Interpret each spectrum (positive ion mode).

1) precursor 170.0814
# INTENSE [over 25%]
70.0643 [C4H8N+], 85.0283 [C4H5O2+ (loss of C4H7NO)], 96.0807 [C6H10N+ (loss of C2H2O3)], 124.0746 [C7H10NO+ (loss of CH2O2)], 170.0835
# MODERATE [5 to 25%]
57.0325 [C3H5O+], 69.0705 [C5H9+], 71.0487 [C4H7O+ (loss of C4H5NO2)], 79.0551, 106.0631, 107.0689, 114.0894, 142.0849
# FAINT [up to 5%]
86.0288
Call: Ion formula C8H12NO3+; adduct and structure open. Confidence 0.99. Observed at 407 s.

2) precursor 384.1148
# INTENSE [over 25%]
252.0734 [C9H10N5O4+]
# MODERATE [5 to 25%]
184.0741, 234.0608, 253.0753
# FAINT [up to 5%]
136.0612, 162.0768, 188.0573 [C8H6N5O+], 206.0659
Call: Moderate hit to S-N6-succinyladenosine, O=C(O)CC(Nc1ncnc2c1ncn2C1OC(CO)C(O)C1O)C(=O)O; C14H17N5O8 as [M+H]+. The formula is firmer than the structure. Observed at 407 s.

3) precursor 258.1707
# INTENSE [over 25%]
58.0648 [C3H8N+], 123.1159 [C9H15+]
# MODERATE [5 to 25%]
81.0695 [C6H9+], 84.0789, 140.1397, 198.9245, 258.1703 [C13H24NO4+ precursor]
# FAINT [up to 5%]
67.0548 [C5H7+], 80.0498 [C5H6N+], 128.0060, 128.0327, 156.0515
Call: Ion C13H24NO4+, likely [M+H]+ of C13H23NO4; structure open. Confidence 0.96. Observed at 430 s.
Chance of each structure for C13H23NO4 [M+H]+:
4-oxo-4-(2,2,6,6-tetramethylpiperidin-4-yl)oxybutanoic acid, CC1(C)CC(OC(=O)CCC(=O)O)CC(C)(C)N1 (39%)
COC(=O)CC(=O)OC1CC(C)(C)NC(C)(C)C1 (7%)
not listed (54%)

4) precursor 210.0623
# INTENSE [over 25%]
87.0264 [C4H7S+], 120.0111 [C3H6NO2S+ (loss of C4H10S)]
# MODERATE [5 to 25%]
74.0065 [C2H4NS+], 78.9664 [CH3S2+], 85.0102 [C4H5S+], 88.0293, 89.0210, 121.0127
Call: Ion C7H16NO2S2+, likely [M+H]+ of C7H15NO2S2; structure open. Confidence 0.94. Observed at 547 s.
Chance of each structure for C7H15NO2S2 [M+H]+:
2-amino-3-(butyldisulfanyl)propanoic acid, CCCCSSCC(N)C(=O)O (38%)
2-amino-3-(3-methylsulfanylpropylsulfanyl)propanoic acid, CSCCCSCC(N)C(=O)O (12%)
CC(C)CSSCC(N)C(=O)O (in silico) (6%)
not listed (44%)

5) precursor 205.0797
# INTENSE [over 25%]
164.0406 [C8H8N2S+•], 205.0796 [C11H13N2S+ precursor]
# MODERATE [5 to 25%]
120.0803 [C8H10N+ (loss of C3H3NS)], 165.0439
# FAINT [up to 5%]
166.0384
Call: Ion C11H13N2S+, likely [M+H]+ of C11H12N2S; structure open. Confidence 0.77. Observed at 585 s.
Chance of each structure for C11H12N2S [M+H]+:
1-methyl-2-prop-2-enylsulfanylbenzimidazole, C=CCSc1nc2ccccc2n1C (21%)
not listed (79%)

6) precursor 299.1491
# INTENSE [over 25%]
69.0333 [C4H5O+], 85.0285 [C4H5O2+], 107.0852 [C8H11+], 129.0543 [C6H9O3+], 135.0802 [C9H11O+]
# MODERATE [5 to 25%]
57.0324, 61.0277 [C2H5O2+], 71.0477, 83.0494 [C5H7O+], 87.0440 [C4H7O2+], 91.0388 [C3H7O3+], 103.0376, 111.0434 [C6H7O2+], 147.0641 [C6H11O4+]
Call: Ion C15H23O6+, likely [M+H]+ of C15H22O6; structure open. Confidence 0.97. Observed at 610 s.
Chance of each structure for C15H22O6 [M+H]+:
Cc1ccc(C2OCC(O)C(C(O)C(O)CO)O2)cc1C (14%)
Cc1ccc(C2OC(CO)C(O)C(C(O)CO)O2)cc1C (11%)
Cc1ccc(C2OCC(O)C(C(O)C(O)CO)O2)c(C)c1 (5%)
not listed (70%)

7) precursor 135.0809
# INTENSE [over 25%]
91.0541 [C7H7+ (loss of C2H4O)], 107.0847 [C8H11+ (loss of CO)]
# MODERATE [5 to 25%]
92.0602, 105.0692 [C8H9+ (loss of CH2O)], 107.0150, 108.0870
# FAINT [up to 5%]
56.9640, 95.0846
Call: Ion C9H11O+, likely [M+H]+ of C9H10O; structure open. Class: Benzene and substituted derivatives. Confidence 0.93. Observed at 614 s.
Chance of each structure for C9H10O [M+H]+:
3,4-Dimethylbenzaldehyde, Cc1ccc(C=O)cc1C (10%)
2,4-Dimethylbenzaldehyde, Cc1ccc(C=O)c(C)c1 (10%)
not listed (80%)

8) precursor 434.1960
# INTENSE [over 25%]
99.0797 [C6H11O+], 127.1116 [C8H15O+], 159.0837 [C8H15OS+], 162.0206, 179.0495 [C13H7O+], 202.1243, 287.1420 [C13H23N2O3S+], 359.1635 [C16H27N2O5S+ (loss of C2H5NO2)]
# MODERATE [5 to 25%]
129.0643, 161.0807 [C7H13O4+], 163.0269, 184.0748, 233.0602 [C16H9O2+], 288.1419 [C17H22NOS+]
Call: Ion C18H32N3O7S+, likely [M+H]+ of C18H31N3O7S; structure open. Confidence 0.94. Observed at 627 s.
Chance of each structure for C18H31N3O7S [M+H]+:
CCCCCC(=O)CCSCC(NC(=O)CCC(N)C(=O)O)C(=O)NCC(=O)O (in silico) (21%)
not listed (79%)

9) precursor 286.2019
# INTENSE [over 25%]
85.0281 [C4H5O2+]
# MODERATE [5 to 25%]
60.0801 [C3H10N+], 86.0322, 144.1017 [C7H14NO2+], 227.1289, 286.2003 [C15H28NO4+ precursor]
Call: Level 3: CAR 8:1 | C15H27NO4 | [M+H]+. The chain is known only by its carbons and double bonds. Observed at 659 s.

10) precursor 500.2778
# INTENSE [over 25%]
67.0547 [C5H7+], 79.0550 [C6H7+], 81.0687, 91.0520, 93.0708, 117.0707, 129.0563 [C9H7N+•], 131.0855 [C10H11+], 145.1006 [C11H13+], 169.1029, 173.1327 [C13H17+], 201.1650, 359.2586 [C23H35O3+], 360.2607
Call: Ion formula C25H43NO7P+; adduct and structure open. Class: Glycerophospholipids. Confidence 0.95. Observed at 828 s.

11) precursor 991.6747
# INTENSE [over 25%]
184.0746 [C12H10NO+], 496.3401, 497.3451
# MODERATE [5 to 25%]
104.1068 [C5H14NO+], 478.3360, 991.6696 [C48H101N2O14P2+ precursor]
# FAINT [up to 5%]
86.0953 [C5H12N+], 498.3400
Call: Ion formula C48H101N2O14P2+; adduct and structure open. Class: Glycerophospholipids. Confidence 0.98. Observed at 837 s.

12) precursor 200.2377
# INTENSE [over 25%]
57.0696 [C4H9+], 85.1008 [C6H13+], 200.2363 [C13H30N+ precursor]
# MODERATE [5 to 25%]
71.0847 [C5H11+], 128.0614
# FAINT [up to 5%]
98.0604, 104.1083, 131.0839, 161.0888
Call: Ion formula C13H30N+; adduct and structure open. Confidence 1.00. Observed at 840 s.

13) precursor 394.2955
# INTENSE [over 25%]
60.0804 [C3H10N+], 85.0273 [C4H5O2+], 394.2954 [C23H40NO4+ precursor]
# MODERATE [5 to 25%]
67.0529, 81.0706 [C6H9+], 93.0693 [C7H9+], 95.0848 [C7H11+], 109.1025, 117.0668, 121.0986, 123.1152, 135.0814, 144.1010 [C7H14NO2+], 159.1212
Call: [M+H]+ of CAR 16:3, C23H39NO4 (rule-based lipid annotation). Double-bond position and branching are not determined. Observed at 854 s.

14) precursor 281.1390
# INTENSE [over 25%]
69.0329 [C4H5O+], 83.0480, 107.0846 [C8H11+], 135.0810 [C9H11O+]
# MODERATE [5 to 25%]
55.0550 [C4H7+], 57.0698 [C4H9+], 84.0515, 85.0273 [C4H5O2+], 87.0438 [C4H7O2+], 91.0385 [C3H7O3+], 119.0841, 136.0817, 147.0625, 163.1116 [C11H15O+]
Call: Ion formula C15H21O5+; adduct and structure open. Confidence 1.00. Observed at 864 s.
Chance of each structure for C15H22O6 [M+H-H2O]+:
Cc1ccc(C2OC(CO)C(O)C(C(O)CO)O2)cc1C (27%)
Cc1ccc(C2OCC(O)C(C(O)C(O)CO)O2)cc1C (9%)
Cc1ccc(C2OCC(O)C(C(O)C(O)CO)O2)c(C)c1 (7%)
not listed (57%)

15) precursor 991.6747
# INTENSE [over 25%]
104.1072 [C5H14NO+], 496.3416
# MODERATE [5 to 25%]
184.0727 [C5H15NO4P+], 497.3427, 991.6685 [C48H101N2O14P2+ precursor]
Call: Ion formula C48H101N2O14P2+; adduct and structure open. Confidence 0.98. Observed at 867 s.

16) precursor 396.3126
# INTENSE [over 25%]
85.0283 [C4H5O2+], 396.3123 [C23H42NO4+ precursor]
# MODERATE [5 to 25%]
60.0806 [C3H10N+], 69.0700 [C5H9+], 83.0853 [C6H11+]
Call: CAR 16:2, C23H41NO4, [M+H]+; acylcarnitine by its class-specific fragments. Observed at 868 s.

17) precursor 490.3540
# INTENSE [over 25%]
85.0280 [C4H5O2+], 184.0720 [C9H12O4+•], 490.3530 [C29H48NO5+ precursor]
# MODERATE [5 to 25%]
60.0803 [C3H10N+], 67.0539 [C5H7+], 79.0539 [C6H7+], 95.0855 [C7H11+], 135.1139, 144.1008 [C7H14NO2+], 145.0503 [C6H9O4+], 145.1019 [C11H13+]
# FAINT [up to 5%]
104.1055, 107.0856 [C8H11+], 117.0676
Call: Level 4: C29H47NO5 | [M+H]+. Observed at 872 s.

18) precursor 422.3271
# INTENSE [over 25%]
60.0808 [C3H10N+], 81.0696 [C6H9+], 85.0281 [C4H5O2+], 95.0851 [C7H11+], 422.3282 [C25H44NO4+ precursor]
# MODERATE [5 to 25%]
67.0542 [C5H7+], 69.0704 [C5H9+], 86.0324, 107.0833, 109.0999, 123.1158 [C9H15+], 144.1028
# FAINT [up to 5%]
61.0854, 124.1209
Call: Level 3: CAR 18:3 | C25H43NO4 | [M+H]+. Observed at 877 s.

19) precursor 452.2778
# INTENSE [over 25%]
311.2575 [C19H35O3+]
# MODERATE [5 to 25%]
57.0688, 81.0692 [C6H9+], 83.0857 [C6H11+], 282.2777 [C18H36NO+], 283.2807, 312.2618
# FAINT [up to 5%]
69.0692 [C5H9+], 97.0655 [C6H9O+], 97.0988, 109.1027, 123.1148, 137.1331 [C10H17+], 281.2643
Call: lysophosphatidylethanolamine; LPE 16:1; C21H42NO7P; [M+H]+. Observed at 884 s.

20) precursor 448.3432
# INTENSE [over 25%]
60.0805 [C3H10N+], 85.0280 [C4H5O2+], 311.2578 [C19H35O3+], 448.3423 [C27H46NO4+ precursor]
# MODERATE [5 to 25%]
69.0705 [C5H9+], 81.0694 [C6H9+], 93.0695 [C7H9+], 95.0853 [C7H11+], 105.0680, 109.1008 [C8H13+], 121.1021, 144.1001, 149.1353, 163.1470 [C12H19+]
Call: Ion formula C27H46NO4+; adduct and structure open. Confidence 1.00. Observed at 891 s.

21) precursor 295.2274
# INTENSE [over 25%]
71.0861 [C5H11+], 79.0526, 81.0688 [C6H9+], 93.0700 [C7H9+], 99.0801 [C6H11O+], 107.0846 [C8H11+], 121.1023, 135.1172 [C10H15+], 179.1435 [C12H19O+]
# MODERATE [5 to 25%]
67.0542 [C5H7+], 91.0539 [C7H7+], 119.0817, 151.1125 [C10H15O+], 277.2196
Call: C18H30O3, seen as [M+H]+: FA 18:3;O. Observed at 901 s.

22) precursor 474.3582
# INTENSE [over 25%]
60.0799 [C3H10N+], 81.0688 [C6H9+], 85.0277 [C4H5O2+], 121.1017 [C9H13+], 474.3583 [C29H48NO4+ precursor]
# MODERATE [5 to 25%]
67.0545 [C5H7+], 79.0552, 91.0552, 93.0695 [C7H9+], 95.0848 [C7H11+], 109.1019 [C8H13+], 119.0852 [C9H11+], 133.1013 [C10H13+], 337.2735 [C21H37O3+]
Call: [M+H]+ of CAR 22:5, C29H47NO4 (rule-based lipid annotation). Observed at 902 s.

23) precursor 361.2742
# INTENSE [over 25%]
55.0545 [C4H7+], 57.0326 [C3H5O+], 67.0544 [C5H7+], 69.0690 [C5H9+], 81.0673, 91.0542 [C7H7+], 95.0853 [C7H11+], 119.0854 [C9H11+], 129.0526, 133.1020 [C10H13+], 135.1177, 163.0755 [C10H11O2+], 164.0798
# MODERATE [5 to 25%]
107.0860 [C8H11+]
Call: Ion formula C23H37O3+; adduct and structure open. Confidence 1.00. Observed at 904 s.
Chance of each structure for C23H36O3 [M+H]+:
Drostanolone propionate, CCC(=O)OC1CCC2C3CCC4CC(=O)C(C)CC4(C)C3CCC12C (47%)
not listed (53%)

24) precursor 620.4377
# INTENSE [over 25%]
57.0692 [C4H9+], 89.0605 [C4H9O2+], 133.0859 [C6H13O3+], 177.1120 [C8H17O4+], 277.2188
# MODERATE [5 to 25%]
87.0431 [C4H7O2+], 134.0901, 147.0787, 165.0908 [C10H13O2+], 209.1155, 221.1375 [C10H21O5+], 233.1870, 603.3971, 603.4122 [C32H59O10+ (loss of NH3)]
Call: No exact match. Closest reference: Nonoxynol-9, CCCCCCCCCc1ccc(OCCOCCOCCOCCOCCOCCOCCOCCOCCO)cc1 ([M+NH4]+ 634.4525), shifted by -14.0157 (-CH2). (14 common, 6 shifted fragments) That gives C32H58O10 ([M+NH4]+). The formula is firmer than the structure. Observed at 908 s.

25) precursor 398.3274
# INTENSE [over 25%]
85.0283 [C4H5O2+]
# MODERATE [5 to 25%]
60.0803 [C3H10N+], 86.0338, 144.1018 [C7H14NO2+], 237.2191, 339.2454, 340.2487 [C19H34NO4+ (loss of C4H10)], 341.2674 [C20H37O4+ (loss of C3H7N)], 398.3276 [C23H44NO4+ precursor]
# FAINT [up to 5%]
73.0253, 163.1451
Call: Ion formula C23H44NO4+; adduct and structure open. Confidence 0.99. Observed at 917 s.

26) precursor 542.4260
# INTENSE [over 25%]
57.0694 [C4H9+], 71.0852 [C5H11+], 83.0841, 85.1007 [C6H13+], 89.0594 [C4H9O2+], 133.0854 [C6H13O3+]
# MODERATE [5 to 25%]
72.0925, 87.0443 [C4H7O2+], 99.1157 [C7H15+], 104.1056, 177.1137 [C11H15NO+•], 199.2043 [C13H27O+], 327.1998 [C14H31O8+], 485.2673
Call: Ion formula C27H60NO9+; adduct and structure open. Class: Organooxygen compounds. Confidence 1.00. Observed at 917 s.

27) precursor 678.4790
# INTENSE [over 25%]
71.0851 [C5H11+], 89.0593 [C4H9O2+], 133.0865 [C6H13O3+], 177.1140 [C11H15NO+•], 291.2317 [C19H31O2+]
# MODERATE [5 to 25%]
57.0705 [C4H9+], 85.1017 [C6H13+], 87.0438 [C4H7O2+], 131.0702 [C6H11O3+], 151.0700, 165.0886, 191.1059 [C12H15O2+], 607.3871, 663.4417
Call: Ion formula C35H68NO11+; adduct and structure open. Class: Phenol ethers. Confidence 0.99. Observed at 931 s.

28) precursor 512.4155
# INTENSE [over 25%]
57.0694 [C4H9+], 71.0849 [C5H11+], 83.0848 [C6H11+], 85.1003 [C6H13+], 89.0589 [C4H9O2+], 133.0858 [C6H13O3+]
# MODERATE [5 to 25%]
58.0720, 59.0524, 97.0988, 99.1108, 117.0899 [C6H13O2+], 199.2072, 239.1466, 495.3819
Call: Ion C26H58NO8+, likely [M+NH4]+ of C26H54O8; structure open. Confidence 0.93. Observed at 943 s.
Chance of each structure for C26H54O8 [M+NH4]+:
Dodecylheptaglycol, CCCCCCCCCCCCOCCOCCOCCOCCOCCOCCOCCO (53%)
not listed (47%)

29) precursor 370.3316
# INTENSE [over 25%]
324.3264 [C21H42NO+ (loss of CH2O2)], 325.3309
# MODERATE [5 to 25%]
85.0262, 86.0966 [C5H12N+], 116.1069 [C6H14NO+], 268.2618 [C17H34NO+]
# FAINT [up to 5%]
256.2630 [C16H34NO+], 370.3287 [C22H44NO3+ precursor]
Call: Ion C22H44NO3+, likely [M+H]+ of C22H43NO3; structure open. Confidence 0.95. Observed at 944 s.

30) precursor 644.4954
# INTENSE [over 25%]
89.0596 [C4H9O2+], 133.0860 [C6H13O3+], 177.1120 [C8H17O4+]
# MODERATE [5 to 25%]
90.0626, 221.1393 [C10H21O5+], 309.1908 [C14H29O7+], 459.2753, 460.2761
# FAINT [up to 5%]
73.0658, 87.0448 [C4H7O2+]
Call: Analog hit: Polidocanol | CCCCCCCCCCCCOCCOCCOCCOCCOCCOCCOCCOCCOCCO | [M+NH4]+ | delta +44.0262 | +C2H4O. 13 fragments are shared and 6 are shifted. That gives C32H66O11 ([M+NH4]+). Treat the relationship as a lead only. Observed at 947 s.

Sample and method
Study organism: Homo sapiens
MS platform: 6545 Q-TOF LC/MS
Study: Metabolomics Workbench ST001610 - GNPS Control (DMSO 0.1%; v/v) and 10 uM DRB18 treated A549 lung cancer cells in vitro for 48 hours
